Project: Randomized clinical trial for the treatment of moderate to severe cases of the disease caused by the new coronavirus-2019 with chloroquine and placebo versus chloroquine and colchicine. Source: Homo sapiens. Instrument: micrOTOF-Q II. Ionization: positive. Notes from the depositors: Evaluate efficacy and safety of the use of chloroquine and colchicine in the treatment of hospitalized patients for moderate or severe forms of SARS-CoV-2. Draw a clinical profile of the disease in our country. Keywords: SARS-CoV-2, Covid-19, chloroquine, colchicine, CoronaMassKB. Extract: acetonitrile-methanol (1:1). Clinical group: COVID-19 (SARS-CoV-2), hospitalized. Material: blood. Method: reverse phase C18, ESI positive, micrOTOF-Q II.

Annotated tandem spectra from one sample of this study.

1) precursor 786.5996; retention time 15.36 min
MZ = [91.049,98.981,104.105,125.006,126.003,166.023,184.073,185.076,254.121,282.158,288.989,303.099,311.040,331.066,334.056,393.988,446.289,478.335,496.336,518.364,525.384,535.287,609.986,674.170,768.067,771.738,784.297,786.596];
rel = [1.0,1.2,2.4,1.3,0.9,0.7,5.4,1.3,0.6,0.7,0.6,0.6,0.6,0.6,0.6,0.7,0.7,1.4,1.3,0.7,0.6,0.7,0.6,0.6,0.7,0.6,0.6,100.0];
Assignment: phosphatidylcholine; PC 36:2; C44H84NO8P; [M+H]+.
Annotated peaks: 786.596: precursor; 525.384: C27H58O7P+; 496.336: C24H51NO7P+; 446.289: C19H45NO8P+

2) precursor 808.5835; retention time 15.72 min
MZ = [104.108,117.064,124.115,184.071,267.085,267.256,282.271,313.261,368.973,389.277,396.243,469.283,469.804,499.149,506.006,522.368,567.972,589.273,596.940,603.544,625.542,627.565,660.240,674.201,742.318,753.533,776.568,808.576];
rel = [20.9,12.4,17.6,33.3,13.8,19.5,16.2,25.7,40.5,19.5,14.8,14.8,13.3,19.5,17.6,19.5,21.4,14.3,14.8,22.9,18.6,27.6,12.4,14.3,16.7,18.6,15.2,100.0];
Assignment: [M+H]+ of PC 38:5, C46H82NO8P (rule-based lipid annotation). Sum composition; the individual chains are not resolved.
Annotated peaks: 808.576: precursor; 753.533: C43H78O8P+; 522.368: C30H53NO4P+; 389.277: C21H42O4P+; 104.108: C5H14NO+

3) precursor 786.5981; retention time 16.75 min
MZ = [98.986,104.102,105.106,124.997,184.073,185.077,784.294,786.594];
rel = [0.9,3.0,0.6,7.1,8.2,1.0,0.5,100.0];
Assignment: [M+H]+ of PC 36:2, C44H84NO8P (rule-based lipid annotation). Only the total of carbons and double bonds is known.

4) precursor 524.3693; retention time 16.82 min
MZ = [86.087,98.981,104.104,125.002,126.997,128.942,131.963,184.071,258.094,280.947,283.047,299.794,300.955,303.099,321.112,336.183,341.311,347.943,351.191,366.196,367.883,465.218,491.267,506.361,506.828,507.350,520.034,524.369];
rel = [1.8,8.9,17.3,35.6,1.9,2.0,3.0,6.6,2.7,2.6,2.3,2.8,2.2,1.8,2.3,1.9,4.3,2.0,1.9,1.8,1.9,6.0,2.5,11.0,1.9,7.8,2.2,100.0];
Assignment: Ion formula C26H55NO7P+; adduct and structure open.
Annotated peaks: 524.369: precursor; 506.361: C26H53NO6P+; 351.191: C16H32O6P+; 184.071: C5H15NO4P+

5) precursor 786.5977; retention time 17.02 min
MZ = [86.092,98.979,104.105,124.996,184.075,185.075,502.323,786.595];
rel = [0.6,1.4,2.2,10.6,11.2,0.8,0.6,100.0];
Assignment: [M+H]+ of PC 36:2, C44H84NO8P (rule-based lipid annotation).
Annotated peaks: 786.595: precursor; 502.323: C26H49NO6P+; 184.075: C12H10NO+
